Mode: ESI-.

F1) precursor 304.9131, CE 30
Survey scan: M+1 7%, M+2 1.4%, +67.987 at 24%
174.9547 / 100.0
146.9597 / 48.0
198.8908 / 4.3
Not annotated. It comes off at 10.9 min.

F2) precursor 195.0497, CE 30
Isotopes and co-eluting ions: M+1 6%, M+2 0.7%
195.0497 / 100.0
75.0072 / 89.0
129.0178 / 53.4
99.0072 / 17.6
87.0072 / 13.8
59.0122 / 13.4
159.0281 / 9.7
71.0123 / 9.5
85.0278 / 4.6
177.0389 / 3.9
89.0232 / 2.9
[M-H]- of C6H12O7. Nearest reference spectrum Gluconic acid, O=C(O)C(O)C(O)C(O)C(O)CO; the fit is partial, so an isomer is as likely. Compound class: Organooxygen compounds. It comes off at 10.9 min.
Fragment ions: m/z 195.0497 C6H11O7- (precursor); m/z 177.0389 C6H9O6- loss of H2O; m/z 159.0281 C6H7O5- loss of 2 H2O; m/z 129.0178 C5H5O4- loss of CH6O3; m/z 99.0072 C4H3O3- loss of C2H8O4; m/z 89.0232 C3H5O3- loss of C3H6O4; m/z 87.0072 C3H3O3- loss of C3H8O4; m/z 85.0278 C4H5O2- loss of C2H6O5; m/z 75.0072 C2H3O3- loss of C4H8O4; m/z 71.0123 C3H3O2- loss of C3H8O5; m/z 59.0122 C2H3O2- loss of C4H8O5

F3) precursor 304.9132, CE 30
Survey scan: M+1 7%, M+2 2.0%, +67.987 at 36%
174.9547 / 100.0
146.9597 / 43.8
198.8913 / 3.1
Unassigned. It comes off at 11.0 min.

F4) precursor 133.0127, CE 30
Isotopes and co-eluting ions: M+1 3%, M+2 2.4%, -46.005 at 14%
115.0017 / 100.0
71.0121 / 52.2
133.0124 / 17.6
Ion formula C4H5O5-; adduct and structure open. (p = 0.92). It comes off at 11.0 min.
Fragment ions: m/z 133.0124 C4H5O5- (precursor); m/z 115.0017 C4H3O4- loss of H2O; m/z 71.0121 C3H3O2- loss of CH2O3

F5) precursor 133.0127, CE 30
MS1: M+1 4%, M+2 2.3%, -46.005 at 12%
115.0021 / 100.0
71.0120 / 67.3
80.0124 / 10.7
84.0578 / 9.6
Ion formula C4H5O5-; adduct and structure open. (p = 0.92). It comes off at 11.0 min.
Fragment ions: m/z 115.0021 C4H3O4- loss of H2O; m/z 71.0120 C3H3O2- loss of CH2O3

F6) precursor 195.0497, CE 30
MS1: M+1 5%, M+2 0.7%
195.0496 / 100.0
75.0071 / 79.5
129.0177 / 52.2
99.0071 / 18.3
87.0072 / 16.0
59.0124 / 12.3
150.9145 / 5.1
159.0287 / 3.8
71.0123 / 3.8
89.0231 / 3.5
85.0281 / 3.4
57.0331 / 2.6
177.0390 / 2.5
Tentative: Gluconic acid (C6H12O7, [M-H]-), O=C(O)C(O)C(O)C(O)C(O)CO, or a close isomer. Belongs to Organic oxygen compounds > Organooxygen compounds. It comes off at 11.0 min.
Fragment ions: m/z 195.0496 C6H11O7- (precursor); m/z 177.0390 C6H9O6- loss of H2O; m/z 159.0287 C6H7O5- loss of 2 H2O; m/z 129.0177 C5H5O4- loss of CH6O3; m/z 99.0071 C4H3O3- loss of C2H8O4; m/z 89.0231 C3H5O3- loss of C3H6O4; m/z 87.0072 C3H3O3- loss of C3H8O4; m/z 85.0281 C4H5O2- loss of C2H6O5; m/z 75.0071 C2H3O3- loss of C4H8O4; m/z 71.0123 C3H3O2- loss of C3H8O5; m/z 59.0124 C2H3O2- loss of C4H8O5; m/z 57.0331 C3H5O- loss of C3H6O6

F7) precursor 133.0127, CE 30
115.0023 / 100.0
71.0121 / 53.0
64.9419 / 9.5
Ion formula C4H5O5-; adduct and structure open. (p = 0.92). It comes off at 11.1 min.
Fragment ions: m/z 115.0023 C4H3O4- loss of H2O; m/z 71.0121 C3H3O2- loss of CH2O3

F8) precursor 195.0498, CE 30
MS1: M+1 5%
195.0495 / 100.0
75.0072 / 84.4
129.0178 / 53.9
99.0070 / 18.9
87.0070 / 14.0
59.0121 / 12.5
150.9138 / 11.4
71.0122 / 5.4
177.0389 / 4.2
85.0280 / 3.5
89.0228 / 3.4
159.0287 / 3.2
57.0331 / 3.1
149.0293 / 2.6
Tentative: Gluconic acid (C6H12O7, [M-H]-), C(O)(C(O)CO)C(O)C(O)C(=O)O, or a close isomer. Belongs to Organic oxygen compounds / Organooxygen compounds. It comes off at 11.1 min.
Fragment ions: m/z 195.0495 C6H11O7- (precursor); m/z 177.0389 C6H9O6- loss of H2O; m/z 159.0287 C6H7O5- loss of 2 H2O; m/z 129.0178 C5H5O4- loss of CH6O3; m/z 99.0070 C4H3O3- loss of C2H8O4; m/z 89.0228 C3H5O3- loss of C3H6O4; m/z 87.0070 C3H3O3- loss of C3H8O4; m/z 85.0280 C4H5O2- loss of C2H6O5; m/z 75.0072 C2H3O3- loss of C4H8O4; m/z 71.0122 C3H3O2- loss of C3H8O5; m/z 59.0121 C2H3O2- loss of C4H8O5; m/z 57.0331 C3H5O- loss of C3H6O6

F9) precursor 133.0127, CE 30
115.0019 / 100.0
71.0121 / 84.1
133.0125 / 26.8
Ion formula C4H5O5-; adduct and structure open. (p = 0.92). It comes off at 11.1 min.
Fragment ions: m/z 133.0125 C4H5O5- (precursor); m/z 115.0019 C4H3O4- loss of H2O; m/z 71.0121 C3H3O2- loss of CH2O3

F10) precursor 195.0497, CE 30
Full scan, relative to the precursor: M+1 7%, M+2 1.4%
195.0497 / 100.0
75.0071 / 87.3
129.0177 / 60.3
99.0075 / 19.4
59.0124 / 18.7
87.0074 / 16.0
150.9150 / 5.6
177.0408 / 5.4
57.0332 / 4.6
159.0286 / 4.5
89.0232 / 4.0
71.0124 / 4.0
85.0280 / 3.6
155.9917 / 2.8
Level 3: C6H12O7 | [M-H]- | Gluconic acid or isomer | O=C(O)C(O)C(O)C(O)C(O)CO. (Organic oxygen compounds / Organooxygen compounds). It comes off at 11.1 min.
Fragment ions: m/z 195.0497 C6H11O7- (precursor); m/z 159.0286 C6H7O5- loss of 2 H2O; m/z 129.0177 C5H5O4- loss of CH6O3; m/z 99.0075 C4H3O3- loss of C2H8O4; m/z 89.0232 C3H5O3- loss of C3H6O4; m/z 87.0074 C3H3O3- loss of C3H8O4; m/z 85.0280 C4H5O2- loss of C2H6O5; m/z 75.0071 C2H3O3- loss of C4H8O4; m/z 71.0124 C3H3O2- loss of C3H8O5; m/z 59.0124 C2H3O2- loss of C4H8O5; m/z 57.0332 C3H5O- loss of C3H6O6

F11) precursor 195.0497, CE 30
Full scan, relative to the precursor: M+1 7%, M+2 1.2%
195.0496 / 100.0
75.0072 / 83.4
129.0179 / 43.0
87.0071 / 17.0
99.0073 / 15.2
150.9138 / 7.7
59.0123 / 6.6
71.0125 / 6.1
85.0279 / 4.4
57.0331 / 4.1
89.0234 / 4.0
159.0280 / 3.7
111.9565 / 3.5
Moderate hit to Gluconic acid, O=C(O)C(O)C(O)C(O)C(O)CO; C6H12O7 as [M-H]-. The formula is firmer than the structure. Class: Organic oxygen compounds > Organooxygen compounds. It comes off at 11.2 min.
Fragment ions: m/z 195.0496 C6H11O7- (precursor); m/z 159.0280 C6H7O5- loss of 2 H2O; m/z 129.0179 C5H5O4- loss of CH6O3; m/z 99.0073 C4H3O3- loss of C2H8O4; m/z 89.0234 C3H5O3- loss of C3H6O4; m/z 87.0071 C3H3O3- loss of C3H8O4; m/z 85.0279 C4H5O2- loss of C2H6O5; m/z 75.0072 C2H3O3- loss of C4H8O4; m/z 71.0125 C3H3O2- loss of C3H8O5; m/z 59.0123 C2H3O2- loss of C4H8O5; m/z 57.0331 C3H5O- loss of C3H6O6

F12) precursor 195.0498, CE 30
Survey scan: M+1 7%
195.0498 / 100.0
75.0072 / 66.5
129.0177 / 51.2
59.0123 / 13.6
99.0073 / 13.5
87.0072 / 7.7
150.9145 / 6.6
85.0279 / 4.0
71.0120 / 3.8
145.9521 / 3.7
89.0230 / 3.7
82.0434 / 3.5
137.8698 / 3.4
C6H12O7, [M-H]-: Gluconic acid or an isomer (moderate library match). O=C(O)C(O)C(O)C(O)C(O)CO. Class: Organic oxygen compounds > Organooxygen compounds. It comes off at 11.2 min.
Fragment ions: m/z 195.0498 C6H11O7- (precursor); m/z 129.0177 C5H5O4- loss of CH6O3; m/z 99.0073 C4H3O3- loss of C2H8O4; m/z 87.0072 C3H3O3- loss of C3H8O4; m/z 85.0279 C4H5O2- loss of C2H6O5; m/z 75.0072 C2H3O3- loss of C4H8O4; m/z 71.0120 C3H3O2- loss of C3H8O5; m/z 59.0123 C2H3O2- loss of C4H8O5

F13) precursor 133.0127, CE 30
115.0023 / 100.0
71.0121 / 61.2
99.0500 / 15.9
Ion formula C4H5O5-; adduct and structure open. (p = 0.92). It comes off at 11.3 min.
Fragment ions: m/z 115.0023 C4H3O4- loss of H2O; m/z 71.0121 C3H3O2- loss of CH2O3

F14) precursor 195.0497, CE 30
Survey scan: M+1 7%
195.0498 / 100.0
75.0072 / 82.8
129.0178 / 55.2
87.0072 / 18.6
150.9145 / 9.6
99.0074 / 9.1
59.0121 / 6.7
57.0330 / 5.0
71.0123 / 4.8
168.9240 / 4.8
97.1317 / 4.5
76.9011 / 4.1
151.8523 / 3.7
[M-H]- of C6H12O7. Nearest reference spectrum Gluconic acid, O=C(O)C(O)C(O)C(O)C(O)CO; the fit is partial, so an isomer is as likely. Belongs to Organic oxygen compounds > Organooxygen compounds. It comes off at 11.3 min.
Fragment ions: m/z 195.0498 C6H11O7- (precursor); m/z 129.0178 C5H5O4- loss of CH6O3; m/z 99.0074 C4H3O3- loss of C2H8O4; m/z 87.0072 C3H3O3- loss of C3H8O4; m/z 75.0072 C2H3O3- loss of C4H8O4; m/z 71.0123 C3H3O2- loss of C3H8O5; m/z 59.0121 C2H3O2- loss of C4H8O5; m/z 57.0330 C3H5O- loss of C3H6O6

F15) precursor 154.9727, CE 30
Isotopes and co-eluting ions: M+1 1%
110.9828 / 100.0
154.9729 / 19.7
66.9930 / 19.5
No confident match or formula. It comes off at 11.6 min.

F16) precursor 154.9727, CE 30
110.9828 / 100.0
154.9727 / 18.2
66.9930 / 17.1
Unknown. It comes off at 11.9 min.

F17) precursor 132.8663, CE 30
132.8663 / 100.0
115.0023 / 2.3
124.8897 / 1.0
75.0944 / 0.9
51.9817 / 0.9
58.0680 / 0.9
Unassigned. It comes off at 12.0 min.

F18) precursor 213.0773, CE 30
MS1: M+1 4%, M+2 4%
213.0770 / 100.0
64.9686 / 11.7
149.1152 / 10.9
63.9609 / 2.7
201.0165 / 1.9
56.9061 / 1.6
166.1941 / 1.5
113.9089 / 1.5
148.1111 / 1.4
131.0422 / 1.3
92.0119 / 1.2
Unassigned. It comes off at 12.2 min.

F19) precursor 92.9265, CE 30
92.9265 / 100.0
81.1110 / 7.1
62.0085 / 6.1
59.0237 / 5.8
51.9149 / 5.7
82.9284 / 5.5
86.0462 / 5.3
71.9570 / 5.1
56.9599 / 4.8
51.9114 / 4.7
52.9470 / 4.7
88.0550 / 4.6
Unassigned. It comes off at 13.6 min.

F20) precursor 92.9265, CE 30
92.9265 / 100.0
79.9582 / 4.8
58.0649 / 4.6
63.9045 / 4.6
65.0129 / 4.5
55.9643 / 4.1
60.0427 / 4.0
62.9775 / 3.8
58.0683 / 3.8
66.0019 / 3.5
Not annotated. It comes off at 14.2 min.

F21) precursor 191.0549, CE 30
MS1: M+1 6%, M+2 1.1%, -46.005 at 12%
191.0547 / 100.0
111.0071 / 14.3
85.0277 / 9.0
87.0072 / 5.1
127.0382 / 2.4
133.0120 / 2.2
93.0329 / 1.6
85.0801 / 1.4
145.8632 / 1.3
Ion formula C7H11O6-; adduct and structure open. Class: Organooxygen compounds. (p = 1.00). It comes off at 14.8 min.
Fragment ions: m/z 191.0547 C7H11O6- (precursor); m/z 133.0120 C4H5O5- loss of C3H6O; m/z 127.0382 C6H7O3- loss of CH2O2 + H2O; m/z 111.0071 C5H3O3- loss of C2H8O3; m/z 93.0329 C6H5O- loss of CH6O5; m/z 87.0072 C3H3O3- loss of C4H8O3; m/z 85.0277 C4H5O2- loss of C3H6O4

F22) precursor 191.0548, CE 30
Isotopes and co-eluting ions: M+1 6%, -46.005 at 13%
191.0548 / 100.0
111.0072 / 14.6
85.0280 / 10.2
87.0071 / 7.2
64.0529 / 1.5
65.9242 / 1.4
Ion formula C7H11O6-; adduct and structure open. Class: Organooxygen compounds. (p = 1.00). It comes off at 14.9 min.
Fragment ions: m/z 191.0548 C7H11O6- (precursor); m/z 111.0072 C5H3O3- loss of C2H8O3; m/z 87.0071 C3H3O3- loss of C4H8O3; m/z 85.0280 C4H5O2- loss of C3H6O4

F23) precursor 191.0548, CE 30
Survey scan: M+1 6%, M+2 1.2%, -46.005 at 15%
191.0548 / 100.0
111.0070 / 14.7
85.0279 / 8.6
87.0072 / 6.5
Ion formula C7H11O6-; adduct and structure open. Class: Organooxygen compounds. (p = 1.00). It comes off at 15.0 min.
Fragment ions: m/z 191.0548 C7H11O6- (precursor); m/z 111.0070 C5H3O3- loss of C2H8O3; m/z 87.0072 C3H3O3- loss of C4H8O3; m/z 85.0279 C4H5O2- loss of C3H6O4

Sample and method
Mass spectrometer: Thermo Q Exactive Plus Orbitrap
Preparation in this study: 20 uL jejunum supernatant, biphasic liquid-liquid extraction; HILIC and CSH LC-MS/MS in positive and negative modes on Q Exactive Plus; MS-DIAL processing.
Sample metadata: run type: pooled QC; method: HILIC, negative mode; material: Jejunum
Dataset: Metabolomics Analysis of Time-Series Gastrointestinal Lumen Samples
